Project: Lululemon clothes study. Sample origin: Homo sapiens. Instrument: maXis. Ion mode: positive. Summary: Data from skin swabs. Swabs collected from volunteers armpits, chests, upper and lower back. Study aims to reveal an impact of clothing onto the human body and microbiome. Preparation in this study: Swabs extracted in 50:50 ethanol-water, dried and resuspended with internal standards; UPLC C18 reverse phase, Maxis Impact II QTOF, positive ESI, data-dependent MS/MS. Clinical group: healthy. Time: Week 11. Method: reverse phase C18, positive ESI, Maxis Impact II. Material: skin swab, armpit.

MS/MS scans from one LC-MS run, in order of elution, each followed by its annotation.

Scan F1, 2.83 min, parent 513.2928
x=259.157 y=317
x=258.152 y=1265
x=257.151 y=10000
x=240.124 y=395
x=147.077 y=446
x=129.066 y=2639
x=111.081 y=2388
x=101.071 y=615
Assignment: The ion is C24H41N4O8+. Class: Carboxylic acids and derivatives.

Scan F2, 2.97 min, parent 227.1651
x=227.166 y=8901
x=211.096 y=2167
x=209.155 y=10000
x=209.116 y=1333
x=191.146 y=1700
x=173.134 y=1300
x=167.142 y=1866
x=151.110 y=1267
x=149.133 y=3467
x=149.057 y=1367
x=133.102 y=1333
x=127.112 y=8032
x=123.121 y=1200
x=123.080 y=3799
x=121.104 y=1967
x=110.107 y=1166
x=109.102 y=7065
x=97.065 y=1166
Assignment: Ion C13H23O3+, likely [M+H]+ of C13H22O3; structure open.

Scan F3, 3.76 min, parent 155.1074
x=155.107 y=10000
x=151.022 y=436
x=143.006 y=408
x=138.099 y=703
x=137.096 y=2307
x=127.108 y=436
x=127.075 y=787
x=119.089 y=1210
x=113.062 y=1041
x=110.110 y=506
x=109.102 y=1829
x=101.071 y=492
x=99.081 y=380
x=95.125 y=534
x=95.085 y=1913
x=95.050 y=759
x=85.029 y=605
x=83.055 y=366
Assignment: Ion C9H15O2+, likely [M+H]+ of C9H14O2; structure open. Class: Lactones.
Possible structures for C9H14O2 [M+H]+ (probability): Octahydrocoumarin, trans-(-)-, O=C1CCC2CCCCC2O1, p=0.33; 5-pent-1-enyloxolan-2-one, CCCC=CC1CCC(=O)O1, p=0.18; 5-(3-methylbut-1-enyl)oxolan-2-one, CC(C)C=CC1CCC(=O)O1, p=0.05; 5-(2,2-dimethylcyclopropyl)oxolan-2-one, CC1(C)CC1C1CCC(=O)O1, p=0.03; not listed, p=0.41

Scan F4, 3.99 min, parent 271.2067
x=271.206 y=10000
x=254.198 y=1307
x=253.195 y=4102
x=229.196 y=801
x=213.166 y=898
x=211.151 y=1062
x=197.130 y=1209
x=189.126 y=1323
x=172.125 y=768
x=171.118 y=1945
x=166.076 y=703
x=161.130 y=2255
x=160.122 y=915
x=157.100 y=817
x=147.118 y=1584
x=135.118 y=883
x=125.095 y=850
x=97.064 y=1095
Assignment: The ion is C19H27O+.

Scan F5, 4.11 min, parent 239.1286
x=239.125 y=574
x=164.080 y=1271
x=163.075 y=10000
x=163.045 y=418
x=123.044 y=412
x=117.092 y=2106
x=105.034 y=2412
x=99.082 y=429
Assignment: Ion C13H19O4+, likely [M+H]+ of C13H18O4; structure open. Class: Benzene and substituted derivatives.
Possible structures for C13H18O4 [M+H]+ (probability): 1-(2-hydroxypropoxy)propan-2-yl benzoate, CC(O)COCC(C)OC(=O)c1ccccc1, p=0.30; 3-(3-hydroxypropoxy)propyl benzoate, O=C(OCCCOCCCO)c1ccccc1, p=0.12; 2-(2-hydroxypropoxy)propyl benzoate, CC(O)COC(C)COC(=O)c1ccccc1, p=0.06; 1-(1-hydroxypropan-2-yloxy)propan-2-yl benzoate, CC(CO)OCC(C)OC(=O)c1ccccc1, p=0.06; 2-(1-hydroxypropan-2-yloxy)propyl benzoate, CC(CO)OC(C)COC(=O)c1ccccc1, p=0.03; not listed, p=0.43

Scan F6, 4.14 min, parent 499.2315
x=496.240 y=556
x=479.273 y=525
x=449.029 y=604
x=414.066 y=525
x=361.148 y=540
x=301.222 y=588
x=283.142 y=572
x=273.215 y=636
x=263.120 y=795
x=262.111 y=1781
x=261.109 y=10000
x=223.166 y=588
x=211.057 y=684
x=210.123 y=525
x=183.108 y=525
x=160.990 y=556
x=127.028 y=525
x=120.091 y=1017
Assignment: Ion C26H36NaO8+, likely [2M+Na]+ of C13H18O4; structure open. Class: Benzene and substituted derivatives. This ion alone may not settle the call.

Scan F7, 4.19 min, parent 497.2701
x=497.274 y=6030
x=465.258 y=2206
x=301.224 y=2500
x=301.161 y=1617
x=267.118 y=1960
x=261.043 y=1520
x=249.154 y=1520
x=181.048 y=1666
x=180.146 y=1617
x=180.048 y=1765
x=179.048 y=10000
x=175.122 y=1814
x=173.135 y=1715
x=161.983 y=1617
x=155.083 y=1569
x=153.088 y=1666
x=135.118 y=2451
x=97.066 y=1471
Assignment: Unassigned.

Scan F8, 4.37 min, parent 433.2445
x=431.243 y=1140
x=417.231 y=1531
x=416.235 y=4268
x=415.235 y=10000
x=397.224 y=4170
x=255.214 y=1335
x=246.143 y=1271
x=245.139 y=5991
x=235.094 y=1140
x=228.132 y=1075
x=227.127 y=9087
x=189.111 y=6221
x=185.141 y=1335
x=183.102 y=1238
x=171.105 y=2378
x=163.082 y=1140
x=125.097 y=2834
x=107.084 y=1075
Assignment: Best ion formula, uncertain: C21H37O9+.

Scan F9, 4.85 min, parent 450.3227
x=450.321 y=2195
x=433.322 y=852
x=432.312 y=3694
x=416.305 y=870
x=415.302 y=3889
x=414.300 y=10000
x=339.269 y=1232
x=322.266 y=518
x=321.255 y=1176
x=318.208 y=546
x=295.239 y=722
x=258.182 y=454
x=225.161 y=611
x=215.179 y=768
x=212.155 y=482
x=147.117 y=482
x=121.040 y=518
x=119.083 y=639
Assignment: [M+H]+ of C26H43NO5: Glycoursodeoxycholic acid, CC(CCC(=O)NCC(=O)O)C1CCC2C3C(O)CC4CC(O)CCC4(C)C3CCC12C, or an isomer much like it. Class: Steroids and steroid derivatives.

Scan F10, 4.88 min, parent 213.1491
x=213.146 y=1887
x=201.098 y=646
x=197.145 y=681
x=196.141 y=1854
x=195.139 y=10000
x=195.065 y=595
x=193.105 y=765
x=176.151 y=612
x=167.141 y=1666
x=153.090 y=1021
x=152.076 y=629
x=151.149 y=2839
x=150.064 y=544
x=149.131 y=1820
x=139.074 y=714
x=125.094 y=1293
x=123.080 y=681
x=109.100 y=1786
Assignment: The ion is C12H21O3+.

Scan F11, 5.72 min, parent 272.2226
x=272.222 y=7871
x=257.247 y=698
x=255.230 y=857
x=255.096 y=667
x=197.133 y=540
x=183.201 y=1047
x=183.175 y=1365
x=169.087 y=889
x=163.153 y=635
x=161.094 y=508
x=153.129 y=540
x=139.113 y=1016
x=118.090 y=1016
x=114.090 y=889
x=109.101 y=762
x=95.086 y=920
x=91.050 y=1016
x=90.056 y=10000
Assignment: Ion C15H30NO3+, likely [M+H]+ of C15H29NO3; structure open.

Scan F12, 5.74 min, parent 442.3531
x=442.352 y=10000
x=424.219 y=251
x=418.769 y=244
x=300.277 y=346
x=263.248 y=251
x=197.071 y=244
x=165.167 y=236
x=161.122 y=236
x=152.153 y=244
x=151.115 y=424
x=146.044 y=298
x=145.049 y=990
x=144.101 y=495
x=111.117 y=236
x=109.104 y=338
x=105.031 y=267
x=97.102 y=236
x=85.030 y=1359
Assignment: Fragments are those of a acylcarnitine. Mass fits CAR 18:1;O, C25H47NO5, as [M+H]+. The places of the oxygens and of any double bond are not determined.

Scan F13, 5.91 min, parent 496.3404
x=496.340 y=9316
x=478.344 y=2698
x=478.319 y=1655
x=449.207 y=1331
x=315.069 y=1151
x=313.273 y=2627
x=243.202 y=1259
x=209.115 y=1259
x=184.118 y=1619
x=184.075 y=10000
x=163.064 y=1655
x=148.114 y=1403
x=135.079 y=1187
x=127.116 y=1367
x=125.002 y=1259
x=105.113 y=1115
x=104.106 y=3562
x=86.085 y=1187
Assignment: [M+H]+ of LPC 16:0, C24H50NO7P (rule-based lipid annotation). Branching and the place of the chain on the backbone are not determined.

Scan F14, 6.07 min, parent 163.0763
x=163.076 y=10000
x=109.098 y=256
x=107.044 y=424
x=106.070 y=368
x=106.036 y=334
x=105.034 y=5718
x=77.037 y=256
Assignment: The ion is C10H11O2+. May be an in-source fragment.

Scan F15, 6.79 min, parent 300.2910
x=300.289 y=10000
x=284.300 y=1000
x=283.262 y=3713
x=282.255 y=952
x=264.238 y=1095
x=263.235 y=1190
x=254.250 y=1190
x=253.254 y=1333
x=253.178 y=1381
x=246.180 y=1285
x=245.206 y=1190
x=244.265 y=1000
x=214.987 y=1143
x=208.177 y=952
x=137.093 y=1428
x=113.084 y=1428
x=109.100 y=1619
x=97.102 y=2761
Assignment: The ion is C18H38NO2+.

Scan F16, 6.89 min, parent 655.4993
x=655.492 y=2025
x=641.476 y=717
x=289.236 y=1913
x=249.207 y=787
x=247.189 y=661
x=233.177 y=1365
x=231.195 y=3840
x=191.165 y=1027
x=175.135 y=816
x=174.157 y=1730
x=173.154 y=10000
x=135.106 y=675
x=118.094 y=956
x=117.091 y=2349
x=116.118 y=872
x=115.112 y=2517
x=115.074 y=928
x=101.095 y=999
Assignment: Ion C34H71O11+, likely [M+H]+ of C34H70O11; structure open. Class: Organooxygen compounds.
Possible structures for C34H70O11 [M+H]+ (probability): CCCCOC(C)COC(C)COC(C)COC(C)COC(C)COC(C)COC(C)COC(C)COC(C)COC(C)CO, p=0.23; CCCCOCC(C)OCC(C)OCC(C)OCC(C)OCC(C)OCC(C)OCC(C)OCC(C)OCC(C)OCC(C)O (in silico), p=0.08; not listed, p=0.69

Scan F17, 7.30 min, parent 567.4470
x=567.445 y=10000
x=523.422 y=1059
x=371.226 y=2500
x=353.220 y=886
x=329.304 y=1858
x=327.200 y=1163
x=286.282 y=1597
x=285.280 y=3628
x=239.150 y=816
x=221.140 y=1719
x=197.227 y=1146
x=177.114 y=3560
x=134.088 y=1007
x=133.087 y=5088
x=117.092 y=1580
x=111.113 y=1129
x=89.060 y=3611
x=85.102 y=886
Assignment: Ion C30H63O9+, likely [M+H]+ of C30H62O9; structure open.
Possible structures for C30H62O9 [M+H]+ (probability): CCCCCCCCCCCCCCOCCOCCOCCOCCOCCOCCOCCOCCO, p=0.49; not listed, p=0.51

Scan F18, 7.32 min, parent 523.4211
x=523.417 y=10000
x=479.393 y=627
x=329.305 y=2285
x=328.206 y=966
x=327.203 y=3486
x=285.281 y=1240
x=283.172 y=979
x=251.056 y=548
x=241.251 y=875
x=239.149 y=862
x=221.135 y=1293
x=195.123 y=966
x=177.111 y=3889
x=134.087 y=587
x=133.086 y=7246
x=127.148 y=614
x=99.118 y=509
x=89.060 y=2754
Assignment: Ion C28H59O8+, likely [M+H]+ of C28H58O8; structure open. Class: Organooxygen compounds.
Possible structures for C28H58O8 [M+H]+ (probability): CCCCCCCCCCCCCCOCCOCCOCCOCCOCCOCCOCCO, p=0.45; not listed, p=0.55

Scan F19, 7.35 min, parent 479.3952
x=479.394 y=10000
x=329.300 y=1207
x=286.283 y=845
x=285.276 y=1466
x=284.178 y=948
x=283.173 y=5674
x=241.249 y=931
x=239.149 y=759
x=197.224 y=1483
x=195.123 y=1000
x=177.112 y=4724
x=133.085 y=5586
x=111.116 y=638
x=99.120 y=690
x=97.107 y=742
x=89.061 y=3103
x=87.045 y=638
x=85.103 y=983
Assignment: Ion C26H55O7+, likely [M+H]+ of C26H54O7; structure open.
Possible structures for C26H54O7 [M+H]+ (probability): 3,6,9,12,15,18-Hexaoxadotriacontan-1-ol, CCCCCCCCCCCCCCOCCOCCOCCOCCOCCOCCO, p=0.47; not listed, p=0.53

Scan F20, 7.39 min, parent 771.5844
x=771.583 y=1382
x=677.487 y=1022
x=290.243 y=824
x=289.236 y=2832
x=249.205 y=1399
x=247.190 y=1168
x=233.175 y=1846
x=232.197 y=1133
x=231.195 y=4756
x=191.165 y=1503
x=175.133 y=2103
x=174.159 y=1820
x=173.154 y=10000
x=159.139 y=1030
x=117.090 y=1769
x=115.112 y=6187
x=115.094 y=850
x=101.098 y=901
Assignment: Ion C40H83O13+, likely [M+H]+ of C40H82O13; structure open.
Possible structures for C40H82O13 [M+H]+ (probability): CCCCOC(C)COC(C)COC(C)COC(C)COC(C)COC(C)COC(C)COC(C)COC(C)COC(C)COC(C)COC(C)CO, p=0.14; CCCCOCC(C)OCC(C)OCC(C)OCC(C)OCC(C)OCC(C)OCC(C)OCC(C)OCC(C)OCC(C)OCC(C)OCC(C)O, p=0.13; not listed, p=0.73

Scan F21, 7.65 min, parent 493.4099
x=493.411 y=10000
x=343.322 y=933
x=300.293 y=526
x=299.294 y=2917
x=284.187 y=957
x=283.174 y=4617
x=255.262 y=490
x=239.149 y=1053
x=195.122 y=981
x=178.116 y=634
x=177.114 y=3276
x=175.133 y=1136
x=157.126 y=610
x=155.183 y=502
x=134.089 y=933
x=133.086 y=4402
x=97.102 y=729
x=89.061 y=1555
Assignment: Ion C27H57O7+, likely [M+H]+ of C27H56O7; structure open. Class: Organooxygen compounds.
Possible structures for C27H56O7 [M+H]+ (probability): CCCCCCCCCCCCCCCOCCOCCOCCOCCOCCOCCO, p=0.45; CC(C)CCCC(C)CCCC(C)CCOCCOCCOCCOCCOCCOCCO, p=0.04; not listed, p=0.51
